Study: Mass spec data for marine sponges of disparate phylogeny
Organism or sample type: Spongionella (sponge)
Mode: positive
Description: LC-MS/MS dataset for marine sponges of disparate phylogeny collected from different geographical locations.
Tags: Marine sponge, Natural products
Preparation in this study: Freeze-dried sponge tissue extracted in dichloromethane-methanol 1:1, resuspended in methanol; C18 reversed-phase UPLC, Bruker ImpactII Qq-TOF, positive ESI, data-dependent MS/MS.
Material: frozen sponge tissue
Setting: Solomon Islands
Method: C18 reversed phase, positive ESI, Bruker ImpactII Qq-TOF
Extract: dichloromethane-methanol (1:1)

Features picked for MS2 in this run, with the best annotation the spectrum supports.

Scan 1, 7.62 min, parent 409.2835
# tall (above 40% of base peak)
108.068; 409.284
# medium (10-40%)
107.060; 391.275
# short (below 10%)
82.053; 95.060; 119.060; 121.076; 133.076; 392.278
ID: Level 4: C26H36N2O2 | [M+H]+.
Peak assignments: 409.284 = C26H37N2O2+ (precursor); 391.275 = C26H35N2O+; 119.060 = C7H7N2+; 107.060 = C6H7N2+; 95.060 = C5H7N2+

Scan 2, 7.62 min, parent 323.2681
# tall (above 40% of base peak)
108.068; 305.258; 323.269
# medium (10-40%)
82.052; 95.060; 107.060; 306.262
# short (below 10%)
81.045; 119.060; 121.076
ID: Best ion formula, uncertain: C19H35N2O2+. Estimated probability 0.52.
Peak assignments: 323.269 = C19H35N2O2+ (precursor); 305.258 = C19H33N2O+; 119.060 = C7H7N2+; 107.060 = C6H7N2+; 95.060 = C5H7N2+; 81.045 = C4H5N2+

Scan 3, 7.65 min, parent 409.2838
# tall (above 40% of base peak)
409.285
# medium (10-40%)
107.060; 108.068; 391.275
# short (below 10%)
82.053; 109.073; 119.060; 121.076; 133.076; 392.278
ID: Best formula C26H36N2O2 as [M+H]+; not identified further.
Peak assignments: 391.275 = C26H35N2O+; 119.060 = C7H7N2+; 107.060 = C6H7N2+

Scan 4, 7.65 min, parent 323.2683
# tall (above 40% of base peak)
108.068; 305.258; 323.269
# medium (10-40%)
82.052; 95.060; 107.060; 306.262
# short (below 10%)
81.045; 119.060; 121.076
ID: Best ion formula, uncertain: C19H35N2O2+. Estimated probability 0.52.
Peak assignments: 323.269 = C19H35N2O2+ (precursor); 305.258 = C19H33N2O+; 119.060 = C7H7N2+; 107.060 = C6H7N2+; 95.060 = C5H7N2+; 81.045 = C4H5N2+

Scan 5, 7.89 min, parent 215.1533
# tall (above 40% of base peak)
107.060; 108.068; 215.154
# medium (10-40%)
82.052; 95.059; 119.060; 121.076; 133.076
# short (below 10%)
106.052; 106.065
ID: C14H19N2+; most likely C14H18N2 as [M+H]+. No structure assigned. Estimated probability 0.72.
Peak assignments: 119.060 = C7H7N2+; 107.060 = C6H7N2+; 106.065 = C7H8N+; 95.059 = C5H7N2+

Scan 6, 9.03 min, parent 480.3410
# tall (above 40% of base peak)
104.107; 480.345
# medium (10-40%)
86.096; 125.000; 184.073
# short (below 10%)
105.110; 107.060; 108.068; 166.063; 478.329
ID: C24H51NO6P+; most likely C24H50NO6P as [M+H]+. No structure assigned. Class: Glycerophospholipids. Estimated probability 0.94.
Peak assignments: 480.345 = C24H51NO6P+ (precursor); 184.073 = C5H15NO4P+; 166.063 = C5H13NO3P+; 125.000 = C2H6O4P+; 104.107 = C5H14NO+; 86.096 = C5H12N+

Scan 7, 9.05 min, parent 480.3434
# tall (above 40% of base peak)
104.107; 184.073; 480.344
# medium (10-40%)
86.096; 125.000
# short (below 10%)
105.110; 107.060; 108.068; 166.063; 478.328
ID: C24H51NO6P+; most likely C24H50NO6P as [M+H]+. No structure assigned. Class: Glycerophospholipids. Estimated probability 0.95.
Peak assignments: 480.344 = C24H51NO6P+ (precursor); 184.073 = C5H15NO4P+; 166.063 = C5H13NO3P+; 125.000 = C2H6O4P+; 104.107 = C5H14NO+; 86.096 = C5H12N+

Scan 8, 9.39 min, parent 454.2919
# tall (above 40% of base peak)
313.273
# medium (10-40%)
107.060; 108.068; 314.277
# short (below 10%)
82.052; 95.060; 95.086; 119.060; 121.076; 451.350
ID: Lipid: LPE 16:0 (C21H44NO7P, [M+H]+). Branching and the place of the chain on the backbone are not determined.
Peak assignments: 313.273 = C19H37O3+; 95.086 = C7H11+

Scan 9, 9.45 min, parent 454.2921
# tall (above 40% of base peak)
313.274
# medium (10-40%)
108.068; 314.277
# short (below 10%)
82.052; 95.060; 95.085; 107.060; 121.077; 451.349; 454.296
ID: [M+H]+ of LPE 16:0, C21H44NO7P (rule-based lipid annotation).
Peak assignments: 454.296 = C21H45NO7P+ (precursor); 313.274 = C19H37O3+; 95.085 = C7H11+

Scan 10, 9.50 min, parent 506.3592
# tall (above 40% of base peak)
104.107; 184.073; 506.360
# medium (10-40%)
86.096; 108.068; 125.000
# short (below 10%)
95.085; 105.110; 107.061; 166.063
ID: Lipid LPC O-18:2 (C26H52NO6P, [M+H]+); chains and positions are not fixed. Estimated probability 0.92.
Peak assignments: 506.360 = C26H53NO6P+ (precursor); 184.073 = C5H15NO4P+; 166.063 = C5H13NO3P+; 125.000 = C2H6O4P+; 104.107 = C5H14NO+; 86.096 = C5H12N+

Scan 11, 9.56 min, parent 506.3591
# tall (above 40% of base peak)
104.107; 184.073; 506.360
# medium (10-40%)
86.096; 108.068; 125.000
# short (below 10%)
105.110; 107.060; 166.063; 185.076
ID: Lipid LPC O-18:2 (C26H52NO6P, [M+H]+); chains and positions are not fixed. Estimated probability 0.92.
Peak assignments: 506.360 = C26H53NO6P+ (precursor); 184.073 = C5H15NO4P+; 166.063 = C5H13NO3P+; 125.000 = C2H6O4P+; 104.107 = C5H14NO+; 86.096 = C5H12N+

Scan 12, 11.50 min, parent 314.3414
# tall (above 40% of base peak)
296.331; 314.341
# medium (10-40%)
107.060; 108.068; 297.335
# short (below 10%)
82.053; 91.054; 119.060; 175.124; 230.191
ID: The ion is C20H44NO+. Estimated probability 0.91.
Peak assignments: 314.341 = C20H44NO+ (precursor); 296.331 = C20H42N+
Chance of each structure for C20H43NO [M+H]+: 18-(dimethylamino)octadecan-7-ol, CCCCCCC(O)CCCCCCCCCCCN(C)C: 0.12; 18-(dimethylamino)octadecan-2-ol, CC(O)CCCCCCCCCCCCCCCCN(C)C: 0.06; Paecilaminol, CCC(C)CC(C)CCCCCCCCCCC(O)C(C)N: 0.03; other: 0.79

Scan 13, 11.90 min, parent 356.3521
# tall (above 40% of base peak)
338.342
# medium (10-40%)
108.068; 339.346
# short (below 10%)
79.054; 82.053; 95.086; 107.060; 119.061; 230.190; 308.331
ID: The ion is C22H46NO2+. Estimated probability 0.99.
Peak assignments: 338.342 = C22H44NO+; 308.331 = C21H42N+; 95.086 = C7H11+; 79.054 = C6H7+
Chance of each structure for C22H45NO2 [M+H]+: N-butyl-12-hydroxyoctadecanamide, CCCCCCC(O)CCCCCCCCCCC(=O)NCCCC: 0.08; other: 0.92

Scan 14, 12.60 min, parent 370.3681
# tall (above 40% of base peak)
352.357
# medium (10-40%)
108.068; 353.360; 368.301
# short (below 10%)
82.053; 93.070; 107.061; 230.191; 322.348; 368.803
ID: The ion is C23H48NO2+. Estimated probability 0.96.
Peak assignments: 352.357 = C23H46NO+; 322.348 = C22H44N+; 93.070 = C7H9+

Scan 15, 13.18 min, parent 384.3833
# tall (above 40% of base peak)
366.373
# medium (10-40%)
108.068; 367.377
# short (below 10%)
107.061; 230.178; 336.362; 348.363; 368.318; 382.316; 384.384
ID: The ion is C24H50NO2+. Estimated probability 0.99.
Peak assignments: 384.384 = C24H50NO2+ (precursor); 366.373 = C24H48NO+; 348.363 = C24H46N+; 336.362 = C23H46N+

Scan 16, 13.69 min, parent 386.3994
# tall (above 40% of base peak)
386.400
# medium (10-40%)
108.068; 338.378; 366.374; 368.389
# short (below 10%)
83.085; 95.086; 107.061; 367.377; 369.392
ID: C24H52NO2+; most likely C24H51NO2 as [M+H]+. No structure assigned. Estimated probability 0.82.
Peak assignments: 386.400 = C24H52NO2+ (precursor); 368.389 = C24H50NO+; 338.378 = C23H48N+; 95.086 = C7H11+; 83.085 = C6H11+

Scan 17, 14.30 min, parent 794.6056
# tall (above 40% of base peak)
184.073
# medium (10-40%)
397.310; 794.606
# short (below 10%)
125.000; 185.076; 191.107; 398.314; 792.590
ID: [M+H]+ of PC O-38:5, C46H84NO7P (rule-based lipid annotation).
Peak assignments: 794.606 = C46H85NO7P+ (precursor); 191.107 = C12H15O2+; 184.073 = C5H15NO4P+

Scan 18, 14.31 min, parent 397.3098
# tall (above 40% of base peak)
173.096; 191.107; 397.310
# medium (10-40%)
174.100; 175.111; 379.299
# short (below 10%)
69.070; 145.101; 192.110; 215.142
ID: The ion is C27H41O2+. Class: Steroids and steroid derivatives. Estimated probability 1.00.
Peak assignments: 397.310 = C27H41O2+ (precursor); 379.299 = C27H39O+; 191.107 = C12H15O2+; 175.111 = C12H15O+; 173.096 = C12H13O+; 145.101 = C11H13+; 69.070 = C5H9+

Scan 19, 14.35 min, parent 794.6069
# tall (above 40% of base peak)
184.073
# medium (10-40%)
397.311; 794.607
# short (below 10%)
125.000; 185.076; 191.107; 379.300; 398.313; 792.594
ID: ether phosphatidylcholine; PC O-38:5; C46H84NO7P; [M+H]+.
Peak assignments: 794.607 = C46H85NO7P+ (precursor); 397.311 = C27H41O2+; 191.107 = C12H15O2+; 184.073 = C5H15NO4P+

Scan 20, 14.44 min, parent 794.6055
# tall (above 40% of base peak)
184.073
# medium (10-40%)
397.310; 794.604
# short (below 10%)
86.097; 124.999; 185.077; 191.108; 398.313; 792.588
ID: [M+H]+ of PC O-38:5, C46H84NO7P (rule-based lipid annotation).
Peak assignments: 794.604 = C46H85NO7P+ (precursor); 184.073 = C5H15NO4P+

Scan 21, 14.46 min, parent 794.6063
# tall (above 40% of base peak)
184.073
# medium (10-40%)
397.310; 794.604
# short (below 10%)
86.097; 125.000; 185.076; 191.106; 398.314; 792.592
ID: Lipid: PC O-38:5 (C46H84NO7P, [M+H]+). Only the total of carbons and double bonds is known.
Peak assignments: 794.604 = C46H85NO7P+ (precursor); 184.073 = C5H15NO4P+

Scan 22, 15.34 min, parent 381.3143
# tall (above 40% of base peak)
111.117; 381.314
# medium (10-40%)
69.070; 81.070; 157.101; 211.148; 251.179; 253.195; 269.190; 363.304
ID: The ion is C27H41O+. Class: Steroids and steroid derivatives. Estimated probability 1.00.
Peak assignments: 381.314 = C27H41O+ (precursor); 363.304 = C27H39+; 269.190 = C19H25O+; 253.195 = C19H25+; 251.179 = C19H23+; 211.148 = C16H19+; 157.101 = C12H13+; 111.117 = C8H15+; 81.070 = C6H9+; 69.070 = C5H9+

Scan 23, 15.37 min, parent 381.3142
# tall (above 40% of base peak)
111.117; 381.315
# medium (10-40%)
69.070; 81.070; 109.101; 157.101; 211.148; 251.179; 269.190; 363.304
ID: The ion is C27H41O+. Class: Steroids and steroid derivatives. Estimated probability 1.00.
Peak assignments: 381.315 = C27H41O+ (precursor); 363.304 = C27H39+; 269.190 = C19H25O+; 251.179 = C19H23+; 211.148 = C16H19+; 157.101 = C12H13+; 111.117 = C8H15+; 109.101 = C8H13+; 81.070 = C6H9+; 69.070 = C5H9+

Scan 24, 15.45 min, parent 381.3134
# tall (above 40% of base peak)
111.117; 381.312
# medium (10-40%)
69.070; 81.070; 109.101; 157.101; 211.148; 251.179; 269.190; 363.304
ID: The ion is C27H41O+. Class: Steroids and steroid derivatives. Estimated probability 1.00.
Peak assignments: 381.312 = C27H41O+ (precursor); 363.304 = C27H39+; 269.190 = C19H25O+; 251.179 = C19H23+; 211.148 = C16H19+; 157.101 = C12H13+; 111.117 = C8H15+; 109.101 = C8H13+; 81.070 = C6H9+; 69.070 = C5H9+

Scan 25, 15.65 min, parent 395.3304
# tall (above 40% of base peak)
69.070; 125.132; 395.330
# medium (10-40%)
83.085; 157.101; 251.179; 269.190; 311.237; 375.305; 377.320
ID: The ion is C28H43O+. Class: Steroids and steroid derivatives. Estimated probability 0.93.
Peak assignments: 395.330 = C28H43O+ (precursor); 377.320 = C28H41+; 311.237 = C22H31O+; 269.190 = C19H25O+; 251.179 = C19H23+; 157.101 = C12H13+; 125.132 = C9H17+; 83.085 = C6H11+; 69.070 = C5H9+
Chance of each structure: CC(C)C(C)C=CC(C)C1CC=C2C3=C(CCC21C)C1(C)CCC(O)CC1=CC3 as [M+H]+: 0.25; Cerevisterol, CC(C)C(C)C=CC(C)C1CCC2C3=CC(O)C4(O)CC(O)CCC4(C)C3CCC21C as [M+H-2H2O]+: 0.12; other: 0.63

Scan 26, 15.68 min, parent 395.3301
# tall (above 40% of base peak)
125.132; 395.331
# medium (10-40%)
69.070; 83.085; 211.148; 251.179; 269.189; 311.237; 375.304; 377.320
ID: C28H43O+; most likely C28H42O as [M+H]+. No structure assigned. Class: Steroids and steroid derivatives. Estimated probability 0.73.
Peak assignments: 395.331 = C28H43O+ (precursor); 377.320 = C28H41+; 311.237 = C22H31O+; 269.189 = C19H25O+; 251.179 = C19H23+; 211.148 = C16H19+; 125.132 = C9H17+; 83.085 = C6H11+; 69.070 = C5H9+
Chance of each structure: CC(C)C(C)C=CC(C)C1CC=C2C3=C(CCC21C)C1(C)CCC(O)CC1=CC3 as [M+H]+: 0.34; Cerevisterol, CC(C)C(C)C=CC(C)C1CCC2C3=CC(O)C4(O)CC(O)CCC4(C)C3CCC21C as [M+H-2H2O]+: 0.14; other: 0.52

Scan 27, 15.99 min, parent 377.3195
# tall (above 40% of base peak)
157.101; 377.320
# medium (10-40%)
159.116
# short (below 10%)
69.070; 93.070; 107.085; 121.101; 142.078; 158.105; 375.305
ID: The ion is C28H41+. Estimated probability 0.92.
Peak assignments: 377.320 = C28H41+ (precursor); 159.116 = C12H15+; 157.101 = C12H13+; 121.101 = C9H13+; 107.085 = C8H11+; 93.070 = C7H9+; 69.070 = C5H9+

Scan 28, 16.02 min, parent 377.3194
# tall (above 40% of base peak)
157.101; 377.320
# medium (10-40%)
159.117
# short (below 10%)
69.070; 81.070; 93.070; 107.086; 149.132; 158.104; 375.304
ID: The ion is C28H41+. Estimated probability 0.92.
Peak assignments: 377.320 = C28H41+ (precursor); 159.117 = C12H15+; 157.101 = C12H13+; 149.132 = C11H17+; 107.086 = C8H11+; 93.070 = C7H9+; 81.070 = C6H9+; 69.070 = C5H9+

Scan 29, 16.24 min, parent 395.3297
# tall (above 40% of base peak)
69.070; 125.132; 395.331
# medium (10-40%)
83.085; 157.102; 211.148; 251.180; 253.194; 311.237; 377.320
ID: C28H43O+; most likely C28H42O as [M+H]+. No structure assigned. Class: Steroids and steroid derivatives. Estimated probability 0.74.
Peak assignments: 395.331 = C28H43O+ (precursor); 377.320 = C28H41+; 311.237 = C22H31O+; 253.194 = C19H25+; 251.180 = C19H23+; 211.148 = C16H19+; 157.102 = C12H13+; 125.132 = C9H17+; 83.085 = C6H11+; 69.070 = C5H9+
Chance of each structure: CC(C)C(C)C=CC(C)C1CC=C2C3=C(CCC21C)C1(C)CCC(O)CC1=CC3 as [M+H]+: 0.34; Cerevisterol, CC(C)C(C)C=CC(C)C1CCC2C3=CC(O)C4(O)CC(O)CCC4(C)C3CCC21C as [M+H-2H2O]+: 0.14; other: 0.52

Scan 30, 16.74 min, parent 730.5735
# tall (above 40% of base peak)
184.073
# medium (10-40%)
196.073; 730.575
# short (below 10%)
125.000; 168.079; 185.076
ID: The ion is C41H81NO7P+. Class: Glycerophospholipids. Estimated probability 0.99.
Peak assignments: 730.575 = C41H81NO7P+ (precursor); 196.073 = C6H15NO4P+; 184.073 = C5H15NO4P+; 168.079 = C5H15NO3P+

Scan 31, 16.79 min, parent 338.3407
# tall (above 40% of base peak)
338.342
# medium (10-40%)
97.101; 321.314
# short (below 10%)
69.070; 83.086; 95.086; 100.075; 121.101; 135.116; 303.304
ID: Lipid FA 22:1 amide (C22H43NO, [M+H]+); chains and positions are not fixed. Estimated probability 0.94.
Peak assignments: 338.342 = C22H44NO+ (precursor); 321.314 = C22H41O+; 303.304 = C22H39+; 135.116 = C10H15+; 121.101 = C9H13+; 100.075 = C5H10NO+; 97.101 = C7H13+; 95.086 = C7H11+; 83.086 = C6H11+; 69.070 = C5H9+

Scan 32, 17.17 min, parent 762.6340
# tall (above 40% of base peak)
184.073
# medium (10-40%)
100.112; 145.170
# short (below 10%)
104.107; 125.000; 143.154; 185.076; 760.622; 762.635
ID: [M+H]+ of PC O-35:0, C43H88NO7P (rule-based lipid annotation). Only the total of carbons and double bonds is known.
Peak assignments: 762.635 = C43H89NO7P+ (precursor); 184.073 = C5H15NO4P+; 104.107 = C5H14NO+; 100.112 = C6H14N+

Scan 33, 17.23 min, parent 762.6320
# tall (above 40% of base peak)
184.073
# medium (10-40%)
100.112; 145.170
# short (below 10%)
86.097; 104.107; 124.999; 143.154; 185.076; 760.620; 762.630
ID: [M+H]+ of PC O-35:0, C43H88NO7P (rule-based lipid annotation).
Peak assignments: 762.630 = C43H89NO7P+ (precursor); 184.073 = C5H15NO4P+; 104.107 = C5H14NO+; 100.112 = C6H14N+

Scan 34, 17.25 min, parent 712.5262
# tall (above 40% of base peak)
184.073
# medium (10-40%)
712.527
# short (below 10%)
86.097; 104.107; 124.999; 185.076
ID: [M+H]+ of PC O-32:4, C40H74NO7P (rule-based lipid annotation). Sum composition; the individual chains are not resolved.
Peak assignments: 712.527 = C40H75NO7P+ (precursor); 184.073 = C5H15NO4P+; 124.999 = C2H6O4P+; 104.107 = C5H14NO+; 86.097 = C5H12N+

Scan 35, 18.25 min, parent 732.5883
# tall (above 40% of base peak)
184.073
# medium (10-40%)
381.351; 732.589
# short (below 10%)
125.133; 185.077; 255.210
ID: [M+H]+ of PC O-33:1, C41H82NO7P (rule-based lipid annotation).
Peak assignments: 732.589 = C41H83NO7P+ (precursor); 381.351 = C28H45+; 255.210 = C19H27+; 184.073 = C5H15NO4P+; 125.133 = C9H17+

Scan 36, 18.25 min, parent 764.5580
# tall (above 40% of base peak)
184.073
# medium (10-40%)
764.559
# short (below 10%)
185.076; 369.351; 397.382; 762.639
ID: ether phosphatidylcholine; PC O-36:6; C44H78NO7P; [M+H]+.
Peak assignments: 764.559 = C44H79NO7P+ (precursor); 397.382 = C29H49+; 184.073 = C5H15NO4P+

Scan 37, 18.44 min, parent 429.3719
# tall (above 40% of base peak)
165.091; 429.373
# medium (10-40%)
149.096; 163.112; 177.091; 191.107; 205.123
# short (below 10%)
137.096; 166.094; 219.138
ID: The ion is C29H49O2+. Class: Prenol lipids. Estimated probability 0.98.
Peak assignments: 429.373 = C29H49O2+ (precursor); 219.138 = C14H19O2+; 205.123 = C13H17O2+; 191.107 = C12H15O2+; 177.091 = C11H13O2+; 165.091 = C10H13O2+; 163.112 = C11H15O+; 149.096 = C10H13O+; 137.096 = C9H13O+
Chance of each structure for C29H48O2 [M+H]+: Cc1c(C)c2c(c(C)c1O)CCC(C)(C=CCC(C)CCCC(C)CCCC(C)C)O2: 0.26; other: 0.74

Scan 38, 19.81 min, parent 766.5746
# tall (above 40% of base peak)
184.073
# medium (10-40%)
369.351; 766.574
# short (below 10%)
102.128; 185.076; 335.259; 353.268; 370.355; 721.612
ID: ether phosphatidylcholine; PC O-36:5; C44H80NO7P; [M+H]+.
Peak assignments: 766.574 = C44H81NO7P+ (precursor); 369.351 = C27H45+; 353.268 = C21H37O4+; 335.259 = C21H35O3+; 184.073 = C5H15NO4P+
